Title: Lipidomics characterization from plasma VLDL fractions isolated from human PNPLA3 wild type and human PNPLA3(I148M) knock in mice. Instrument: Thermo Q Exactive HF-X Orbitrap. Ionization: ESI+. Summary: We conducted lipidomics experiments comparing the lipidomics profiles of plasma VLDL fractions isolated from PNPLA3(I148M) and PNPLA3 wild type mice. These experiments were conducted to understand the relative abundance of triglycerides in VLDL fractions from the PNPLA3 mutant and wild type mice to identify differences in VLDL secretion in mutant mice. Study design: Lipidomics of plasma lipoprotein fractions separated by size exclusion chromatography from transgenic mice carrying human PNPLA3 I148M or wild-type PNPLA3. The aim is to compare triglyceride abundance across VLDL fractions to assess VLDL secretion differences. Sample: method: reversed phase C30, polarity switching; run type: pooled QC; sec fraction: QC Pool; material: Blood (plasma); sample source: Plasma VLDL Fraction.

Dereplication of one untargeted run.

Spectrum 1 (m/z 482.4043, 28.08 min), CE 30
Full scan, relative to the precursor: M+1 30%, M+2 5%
(57.930 6) / (64.946 5) / (89.060 100) / (133.086 64) / (177.112 13)
(283.176 10) C12H27O7+ (C13H29N lost) / (334.384 5) / (420.061 6)
-> C25H56NO7+; most likely C25H52O7 as [M+NH4]+. No structure assigned. Likely class: Organooxygen compounds.
Candidates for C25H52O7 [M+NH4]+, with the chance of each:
CCCCCCCCCCCCCOCCOCCOCCOCCOCCOCCO: 0.28
CCCCCCCCCCCC(C)OCCOCCOCCOCCOCCOCCO (in silico): 0.06
something else: 0.66

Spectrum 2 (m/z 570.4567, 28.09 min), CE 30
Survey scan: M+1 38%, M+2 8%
(55.939 3) / (89.060 100) C4H9O2+ / (89.913 3) / (133.086 58) C6H13O3+ / (177.112 15) C8H17O4+
(310.729 4) / (371.066 4) / (380.746 4) / (464.113 4) / (544.952 5)
-> C29H64NO9+; most likely C29H60O9 as [M+NH4]+. No structure assigned. Likely class: Organooxygen compounds.
Candidates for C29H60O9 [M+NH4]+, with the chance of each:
CCCCCCCCCCCC(C)OCCOCCOCCOCCOCCOCCOCCOCCO: 0.26
CCCCCCCCCCCCCOCCOCCOCCOCCOCCOCCOCCOCCO: 0.14
CCCCCCCCCCC(CC)OCCOCCOCCOCCOCCOCCOCCOCCO (in silico): 0.04
CCCCCCC(CCCCCC)OCCOCCOCCOCCOCCOCCOCCOCCO (in silico): 0.03
something else: 0.53

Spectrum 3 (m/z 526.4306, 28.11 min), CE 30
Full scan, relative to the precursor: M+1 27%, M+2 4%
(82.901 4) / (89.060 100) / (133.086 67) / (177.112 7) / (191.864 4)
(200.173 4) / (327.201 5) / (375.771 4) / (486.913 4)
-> C27H60NO8+; most likely C27H56O8 as [M+NH4]+. No structure assigned. Likely class: Organooxygen compounds.
Candidates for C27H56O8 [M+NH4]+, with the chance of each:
CCCCCCCCCCCCCOCCOCCOCCOCCOCCOCCOCCO: 0.19
CCCCCCCCCCCC(C)OCCOCCOCCOCCOCCOCCOCCO (in silico): 0.10
something else: 0.71

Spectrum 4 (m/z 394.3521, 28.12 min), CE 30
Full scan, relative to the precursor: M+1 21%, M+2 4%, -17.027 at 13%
(58.995 20) / (89.060 100) / (133.086 52) / (151.096 24) C6H15O4+ / (189.069 18)
(195.123 53) C8H19O5+ (C13H29N lost) / (314.852 19) / (324.257 18) / (389.311 21)
-> C21H48NO5+; most likely C21H44O5 as [M+NH4]+. No structure assigned. Likely class: Organooxygen compounds.
Candidates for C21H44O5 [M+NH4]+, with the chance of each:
2-[2-[2-(2-tridecoxyethoxy)ethoxy]ethoxy]ethanol, CCCCCCCCCCCCCOCCOCCOCCOCCO: 0.09
2-[2-[2-(2-tridecan-7-yloxyethoxy)ethoxy]ethoxy]ethanol, CCCCCCC(CCCCCC)OCCOCCOCCOCCO: 0.06
CCCCCCCCCCCC(C)OCCOCCOCCOCCO (in silico): 0.04
something else: 0.81

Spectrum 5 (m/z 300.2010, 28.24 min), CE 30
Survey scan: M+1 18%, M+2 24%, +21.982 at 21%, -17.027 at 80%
(72.991 35) / (75.052 37) / (89.060 100) C4H9O2+ / (133.086 80) C6H13O3+ (C6H17NO4 lost) / (241.943 42)
-> Composition C12H30NO7+; not identified further. Another ion of the same compound would help confirm this.

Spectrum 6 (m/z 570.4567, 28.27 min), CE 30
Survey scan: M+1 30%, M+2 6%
(89.060 100) C4H9O2+ / (112.895 4) / (133.086 64) C6H13O3+ / (149.117 4) / (174.100 4)
(177.112 8) C8H17O4+ / (274.697 4) / (312.811 4)
-> C29H64NO9+; most likely C29H60O9 as [M+NH4]+. No structure assigned. Likely class: Organooxygen compounds.
Candidates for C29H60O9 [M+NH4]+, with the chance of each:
CCCCCCCCCCCC(C)OCCOCCOCCOCCOCCOCCOCCOCCO: 0.26
CCCCCCCCCCCCCOCCOCCOCCOCCOCCOCCOCCOCCO: 0.14
CCCCCCCCCCC(CC)OCCOCCOCCOCCOCCOCCOCCOCCO (in silico): 0.04
CCCCCCC(CCCCCC)OCCOCCOCCOCCOCCOCCOCCOCCO (in silico): 0.03
something else: 0.53

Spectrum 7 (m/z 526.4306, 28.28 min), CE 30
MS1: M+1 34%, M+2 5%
(89.060 100) / (114.911 4) / (133.086 58) / (142.072 4) / (177.112 10)
(182.119 4) / (239.149 5) C10H23O6+ / (296.907 4) / (327.200 4) / (459.684 4)
-> C27H60NO8+; most likely C27H56O8 as [M+NH4]+. No structure assigned. Likely class: Organooxygen compounds.
Candidates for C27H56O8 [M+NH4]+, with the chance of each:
CCCCCCCCCCCCCOCCOCCOCCOCCOCCOCCOCCO: 0.19
CCCCCCCCCCCC(C)OCCOCCOCCOCCOCCOCCOCCO (in silico): 0.10
something else: 0.71

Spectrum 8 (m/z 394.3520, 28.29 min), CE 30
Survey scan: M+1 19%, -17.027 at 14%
(89.060 100) / (133.086 55) / (195.122 51) C8H19O5+ (C13H29N lost) / (322.292 23) / (343.252 23)
(385.932 21)
-> C21H48NO5+; most likely C21H44O5 as [M+NH4]+. No structure assigned. Likely class: Organooxygen compounds.
Candidates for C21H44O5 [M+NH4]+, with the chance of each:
2-[2-[2-(2-tridecoxyethoxy)ethoxy]ethoxy]ethanol, CCCCCCCCCCCCCOCCOCCOCCOCCO: 0.09
2-[2-[2-(2-tridecan-7-yloxyethoxy)ethoxy]ethoxy]ethanol, CCCCCCC(CCCCCC)OCCOCCOCCOCCO: 0.06
CCCCCCCCCCCC(C)OCCOCCOCCOCCO (in silico): 0.04
something else: 0.81

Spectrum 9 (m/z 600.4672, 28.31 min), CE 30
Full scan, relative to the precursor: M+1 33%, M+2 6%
(89.060 100) C4H9O2+ / (117.127 11) C7H17O+ / (122.136 13) / (133.086 84) C6H13O3+ / (190.021 13)
(213.071 90) / (288.757 15) / (360.967 12) / (568.674 14)
-> [M+NH4]+ of C30H62O10: Polidocanol, CCCCCCCCCCCCOCCOCCOCCOCCOCCOCCOCCOCCOCCO, or an isomer much like it. Likely class: Organooxygen compounds.
Candidates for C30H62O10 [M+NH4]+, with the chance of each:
Polidocanol, CCCCCCCCCCCCOCCOCCOCCOCCOCCOCCOCCOCCOCCO: 0.96
something else: 0.04

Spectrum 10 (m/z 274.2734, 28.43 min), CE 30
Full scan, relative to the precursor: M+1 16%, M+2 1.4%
(63.044 1) C2H7O2+ / (70.066 1) C4H8N+ / (88.076 2) C4H10NO+ (C12H26O lost) / (106.086 2) C4H12NO2+ (C12H24 lost) / (169.206 1)
(174.965 1) / (209.100 1) / (222.982 1) / (256.263 3) C16H34NO+ (H2O lost) / (258.838 1)
(274.273 100) C16H36NO2+ (precursor)
-> Composition C16H36NO2+; not identified further.
Candidates, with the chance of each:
Lauryldiethanolamine, CCCCCCCCCCCCN(CCO)CCO as [M+H]+: 0.45
Palmitic acid, CCCCCCCCCCCCCCCC(=O)O as [M+NH4]+: 0.06
something else: 0.49

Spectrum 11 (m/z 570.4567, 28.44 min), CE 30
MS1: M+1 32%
(71.062 4) / (77.091 4) / (89.060 100) C4H9O2+ / (95.894 4) / (107.071 4)
(112.861 4) / (133.086 66) C6H13O3+ / (177.112 14) C8H17O4+ / (296.950 6)
-> C29H64NO9+; most likely C29H60O9 as [M+NH4]+. No structure assigned. Likely class: Organooxygen compounds.
Candidates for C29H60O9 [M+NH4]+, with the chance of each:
CCCCCCCCCCCC(C)OCCOCCOCCOCCOCCOCCOCCOCCO: 0.26
CCCCCCCCCCCCCOCCOCCOCCOCCOCCOCCOCCOCCO: 0.14
CCCCCCCCCCC(CC)OCCOCCOCCOCCOCCOCCOCCOCCO (in silico): 0.04
CCCCCCC(CCCCCC)OCCOCCOCCOCCOCCOCCOCCOCCO (in silico): 0.03
something else: 0.53

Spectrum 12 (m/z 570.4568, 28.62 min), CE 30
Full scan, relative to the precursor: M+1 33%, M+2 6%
(58.063 4) / (61.919 4) / (89.060 100) C4H9O2+ / (133.086 75) C6H13O3+ / (177.112 9) C8H17O4+
(321.112 5) / (438.129 5)
-> C29H64NO9+; most likely C29H60O9 as [M+NH4]+. No structure assigned. Likely class: Organooxygen compounds.
Candidates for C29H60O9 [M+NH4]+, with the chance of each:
CCCCCCCCCCCC(C)OCCOCCOCCOCCOCCOCCOCCOCCO: 0.26
CCCCCCCCCCCCCOCCOCCOCCOCCOCCOCCOCCOCCO: 0.14
CCCCCCCCCCC(CC)OCCOCCOCCOCCOCCOCCOCCOCCO (in silico): 0.04
CCCCCCC(CCCCCC)OCCOCCOCCOCCOCCOCCOCCOCCO (in silico): 0.03
something else: 0.53

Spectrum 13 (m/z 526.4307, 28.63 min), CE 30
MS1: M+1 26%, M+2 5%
(87.045 5) C4H7O2+ / (89.060 100) / (133.086 73) / (134.891 4) / (177.112 16)
(187.856 4) / (194.952 4) / (233.978 4) / (261.734 4) / (279.139 4)
(311.925 5)
-> C27H60NO8+; most likely C27H56O8 as [M+NH4]+. No structure assigned. Likely class: Organooxygen compounds.
Candidates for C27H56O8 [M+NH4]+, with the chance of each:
CCCCCCCCCCCCCOCCOCCOCCOCCOCCOCCOCCO: 0.19
CCCCCCCCCCCC(C)OCCOCCOCCOCCOCCOCCOCCO (in silico): 0.10
something else: 0.71

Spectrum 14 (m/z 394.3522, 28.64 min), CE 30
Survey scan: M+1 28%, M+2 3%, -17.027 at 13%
(85.096 18) / (89.060 100) / (133.086 49) / (152.896 21) / (195.122 43) C8H19O5+ (C13H29N lost)
(213.265 20) / (259.707 22) / (294.987 22)
-> C21H48NO5+; most likely C21H44O5 as [M+NH4]+. No structure assigned. Likely class: Organooxygen compounds.
Candidates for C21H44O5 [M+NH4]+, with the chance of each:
2-[2-[2-(2-tridecoxyethoxy)ethoxy]ethoxy]ethanol, CCCCCCCCCCCCCOCCOCCOCCOCCO: 0.08
2-[2-[2-(2-tridecan-7-yloxyethoxy)ethoxy]ethoxy]ethanol, CCCCCCC(CCCCCC)OCCOCCOCCOCCO: 0.06
CCCCCCCCCCCC(C)OCCOCCOCCOCCO (in silico): 0.04
something else: 0.82

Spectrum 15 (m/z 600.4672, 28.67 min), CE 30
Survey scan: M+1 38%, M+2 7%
(50.940 9) / (74.949 11) / (80.000 9) / (82.080 9) / (89.060 100) C4H9O2+
(133.086 57) C6H13O3+ / (155.848 9) / (157.019 13) / (213.078 64) / (294.151 10)
(373.327 10) / (410.210 10) / (427.990 10) / (516.123 10)
-> [M+NH4]+ of C30H62O10: Polidocanol, CCCCCCCCCCCCOCCOCCOCCOCCOCCOCCOCCOCCOCCO, or an isomer much like it. Likely class: Organooxygen compounds.
Candidates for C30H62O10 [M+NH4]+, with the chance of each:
Polidocanol, CCCCCCCCCCCCOCCOCCOCCOCCOCCOCCOCCOCCOCCO: 0.44
CCCCCCOCCOCCOCCOCCOCCOCCOCCOCCOCCOCCCCCC: 0.05
CCCCCCCCOCCOCCOCCOCCOCCOCCOCCOCCOCCOCCCC: 0.05
CCCCCCCOCCOCCOCCOCCOCCOCCOCCOCCOCCOCCCCC: 0.04
CCCCCCCCCCCCC(O)COCCOCCOCCOCCOCCOCCOCCOCCO: 0.04
something else: 0.38

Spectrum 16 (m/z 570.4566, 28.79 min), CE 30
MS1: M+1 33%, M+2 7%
(72.992 3) / (87.045 5) C4H7O2+ / (89.060 100) C4H9O2+ / (133.086 70) C6H13O3+ / (133.151 4)
(177.112 14) C8H17O4+ / (286.701 4)
-> C29H64NO9+; most likely C29H60O9 as [M+NH4]+. No structure assigned.
Candidates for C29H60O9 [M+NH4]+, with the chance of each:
CCCCCCCCCCCC(C)OCCOCCOCCOCCOCCOCCOCCOCCO: 0.26
CCCCCCCCCCCCCOCCOCCOCCOCCOCCOCCOCCOCCO: 0.14
CCCCCCCCCCC(CC)OCCOCCOCCOCCOCCOCCOCCOCCO (in silico): 0.04
CCCCCCC(CCCCCC)OCCOCCOCCOCCOCCOCCOCCOCCO (in silico): 0.03
something else: 0.53

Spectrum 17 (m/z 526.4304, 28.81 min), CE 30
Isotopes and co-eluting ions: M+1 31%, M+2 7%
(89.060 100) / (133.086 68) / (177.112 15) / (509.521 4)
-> C27H60NO8+; most likely C27H56O8 as [M+NH4]+. No structure assigned.
Candidates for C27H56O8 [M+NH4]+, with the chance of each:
CCCCCCCCCCCCCOCCOCCOCCOCCOCCOCCOCCO: 0.19
CCCCCCCCCCCC(C)OCCOCCOCCOCCOCCOCCOCCO (in silico): 0.10
something else: 0.71

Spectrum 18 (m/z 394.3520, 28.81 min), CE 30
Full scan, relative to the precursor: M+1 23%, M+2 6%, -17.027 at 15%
(69.087 28) / (73.007 26) / (80.966 30) / (89.060 100) / (123.885 31)
(133.086 83) / (195.122 88) C8H19O5+ (C13H29N lost) / (355.722 29)
-> C21H48NO5+; most likely C21H44O5 as [M+NH4]+. No structure assigned. Likely class: Organooxygen compounds.
Candidates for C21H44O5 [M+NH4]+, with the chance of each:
2-[2-[2-(2-tridecoxyethoxy)ethoxy]ethoxy]ethanol, CCCCCCCCCCCCCOCCOCCOCCOCCO: 0.16
CCCCCCCCCCCC(C)OCCOCCOCCOCCO (in silico): 0.03
something else: 0.81

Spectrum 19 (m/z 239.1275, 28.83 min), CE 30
(59.050 20) C3H7O+ (C10H12O3 lost) / (89.060 100) C4H9O2+ (C9H10O2 lost) / (105.034 34) C7H5O+ (C6H14O3 lost) / (133.086 28) C6H13O3+ (C7H6O lost) / (150.056 10)
(152.063 10) / (154.024 9) / (161.851 12) / (163.075 26) C10H11O2+ (C3H8O2 lost) / (195.909 12)
-> C13H19O4+; most likely C13H18O4 as [M+H]+. No structure assigned. Likely class: Benzene and substituted derivatives.

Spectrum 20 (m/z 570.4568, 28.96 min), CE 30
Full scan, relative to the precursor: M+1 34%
(72.947 4) / (73.944 4) / (82.076 4) / (87.044 5) C4H7O2+ / (89.060 100) C4H9O2+
(96.020 4) / (116.051 5) / (133.086 69) C6H13O3+ / (156.056 4) / (177.112 11) C8H17O4+
(181.037 4) / (262.835 4) / (322.748 5) / (373.051 4)
-> C29H64NO9+; most likely C29H60O9 as [M+NH4]+. No structure assigned.
Candidates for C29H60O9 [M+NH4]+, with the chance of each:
CCCCCCCCCCCC(C)OCCOCCOCCOCCOCCOCCOCCOCCO: 0.26
CCCCCCCCCCCCCOCCOCCOCCOCCOCCOCCOCCOCCO: 0.14
CCCCCCCCCCC(CC)OCCOCCOCCOCCOCCOCCOCCOCCO (in silico): 0.04
CCCCCCC(CCCCCC)OCCOCCOCCOCCOCCOCCOCCOCCO (in silico): 0.03
something else: 0.53

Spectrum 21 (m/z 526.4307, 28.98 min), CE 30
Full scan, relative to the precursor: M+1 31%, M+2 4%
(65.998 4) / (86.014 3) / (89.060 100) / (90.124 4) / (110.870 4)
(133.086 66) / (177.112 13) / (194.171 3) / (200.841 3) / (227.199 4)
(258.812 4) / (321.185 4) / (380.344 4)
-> C27H60NO8+; most likely C27H56O8 as [M+NH4]+. No structure assigned. Likely class: Organooxygen compounds.
Candidates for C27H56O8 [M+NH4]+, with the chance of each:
CCCCCCCCCCCCCOCCOCCOCCOCCOCCOCCOCCO: 0.19
CCCCCCCCCCCC(C)OCCOCCOCCOCCOCCOCCOCCO (in silico): 0.10
something else: 0.71

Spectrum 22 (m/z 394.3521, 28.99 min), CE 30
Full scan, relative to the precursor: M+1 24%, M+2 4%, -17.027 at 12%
(89.060 100) / (133.086 66) / (140.819 18) / (195.123 88) C8H19O5+ (C13H29N lost) / (231.205 20)
(272.698 20) / (357.214 27)
-> C21H48NO5+; most likely C21H44O5 as [M+NH4]+. No structure assigned. Likely class: Organooxygen compounds.
Candidates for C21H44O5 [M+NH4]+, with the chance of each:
2-[2-[2-(2-tridecoxyethoxy)ethoxy]ethoxy]ethanol, CCCCCCCCCCCCCOCCOCCOCCOCCO: 0.09
2-[2-[2-(2-tridecan-7-yloxyethoxy)ethoxy]ethoxy]ethanol, CCCCCCC(CCCCCC)OCCOCCOCCOCCO: 0.06
CCCCCCCCCCCC(C)OCCOCCOCCOCCO (in silico): 0.04
something else: 0.81
